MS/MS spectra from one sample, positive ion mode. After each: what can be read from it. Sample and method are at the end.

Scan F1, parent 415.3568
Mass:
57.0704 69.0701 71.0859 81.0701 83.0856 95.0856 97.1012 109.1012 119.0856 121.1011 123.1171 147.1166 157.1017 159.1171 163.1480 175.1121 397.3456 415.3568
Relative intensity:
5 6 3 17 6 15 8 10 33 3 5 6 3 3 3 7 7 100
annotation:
[C4H9+] [C5H9+] [C5H11+] [C6H9+] [C6H11+] [C7H11+] [C7H13+] [C8H13+] [C9H11+] [C9H13+] [C9H15+] [C11H15+] [C12H13+] [C12H15+] [C12H19+] [C12H15O+] [C28H45O+ loss of H2O] [C28H47O2+ (precursor)]
Assignment: C28H47O2+; most likely C28H46O2 as [M+H]+. No structure assigned. Likely class: Steroids and steroid derivatives. (p = 0.83). Eluted at 345 s.
Possible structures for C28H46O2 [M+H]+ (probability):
- 7-Ketocampesterol, CC(C)C(C)CCC(C)C1CCC2C3C(=O)C=C4CC(O)CCC4(C)C3CCC12C (0.12)
- CC(C)C(C)CCC(C)C1CCC2C3C(C=O)=C4CC(O)CCC4(C)C3CCC12C (0.10)
- 5a-Campestan-3,6-dion, CC(C)C(C)CCC(C)C1CCC2C3CC(=O)C4CC(=O)CCC4(C)C3CCC12C (0.04)
- CCC(CCCC1CCC2C3C(=O)C=C4CC(O)CCC4(C)C3CCC12C)C(C)C (0.04)
- CC(CCCC(C)(C)C)C1CCC2C3C(=O)C=C4CC(O)CCC4(C)C3CCC12C (0.03)
- not listed (0.67)

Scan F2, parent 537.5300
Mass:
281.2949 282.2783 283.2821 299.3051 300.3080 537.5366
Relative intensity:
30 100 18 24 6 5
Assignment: Unassigned. Eluted at 347 s.

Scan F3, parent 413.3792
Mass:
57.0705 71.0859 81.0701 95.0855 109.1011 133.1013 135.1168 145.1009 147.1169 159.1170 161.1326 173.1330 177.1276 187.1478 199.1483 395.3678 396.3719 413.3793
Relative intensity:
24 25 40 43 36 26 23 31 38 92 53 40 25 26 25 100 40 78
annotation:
[C4H9+] [C5H11+] [C6H9+] [C7H11+] [C8H13+] [C10H13+] [C10H15+] [C11H13+] [C11H15+] [C12H15+] [C12H17+] [C13H17+] [C12H17O+] [C14H19+] [C15H19+] [C29H47+ loss of H2O] - [C29H49O+ (precursor)]
Assignment: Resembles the [M+H-H2O]+ spectrum of 7alpha-Hydroxycholesterol (CC(C)CCCC(C)C1CCC2C3C(O)C=C4CC(O)CCC4(C)C3CCC12C, m/z 385.3465); the precursor differs by +C2H4. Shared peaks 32, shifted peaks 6. That gives C29H49O+. Eluted at 348 s.

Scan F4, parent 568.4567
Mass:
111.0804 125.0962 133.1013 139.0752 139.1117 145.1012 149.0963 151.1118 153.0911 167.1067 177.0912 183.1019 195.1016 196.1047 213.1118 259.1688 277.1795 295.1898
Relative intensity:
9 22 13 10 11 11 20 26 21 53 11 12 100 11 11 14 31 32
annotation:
[C7H11O+] [C8H13O+] [C10H13+] [C8H11O2+] [C9H15O+] [C11H13+] [C10H13O+] [C10H15O+] [C9H13O2+] [C10H15O2+] [C11H13O2+] [C10H15O3+] [C11H15O3+] - [C11H17O4+] [C17H23O2+] [C17H25O3+] [C17H27O4+]
Assignment: C33H62NO6+; most likely C33H58O6 as [M+NH4]+. No structure assigned. (p = 0.98). Eluted at 351 s.

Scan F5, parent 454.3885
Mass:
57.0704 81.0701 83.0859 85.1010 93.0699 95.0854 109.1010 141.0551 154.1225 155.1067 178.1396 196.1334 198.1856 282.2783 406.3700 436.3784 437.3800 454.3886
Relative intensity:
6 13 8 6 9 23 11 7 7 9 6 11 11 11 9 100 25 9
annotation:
[C4H9+] [C6H9+] [C6H11+] [C6H13+] [C7H9+] [C7H11+] [C8H13+] [C7H9O3+] [C9H16NO+] [C9H15O2+] - [C11H18NO2+] [C12H24NO+] [C18H36NO+ loss of C9H16O3] [C26H48NO2+ loss of CH4O2] [C27H50NO3+ loss of H2O] - [C27H52NO4+ (precursor)]
Assignment: Ion formula C27H52NO4+; adduct and structure open. (p = 1.00). Eluted at 352 s.

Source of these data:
Species: Homo sapiens
Mass spectrometer: Q Exactive
Study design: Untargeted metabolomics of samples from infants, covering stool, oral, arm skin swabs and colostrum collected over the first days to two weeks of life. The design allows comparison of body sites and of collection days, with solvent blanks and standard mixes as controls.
Run details: material: arm skin swab; time: day 2; extract: ethanol-water (9:1); method: C18 reverse phase, positive ESI, Q Exactive
MassIVE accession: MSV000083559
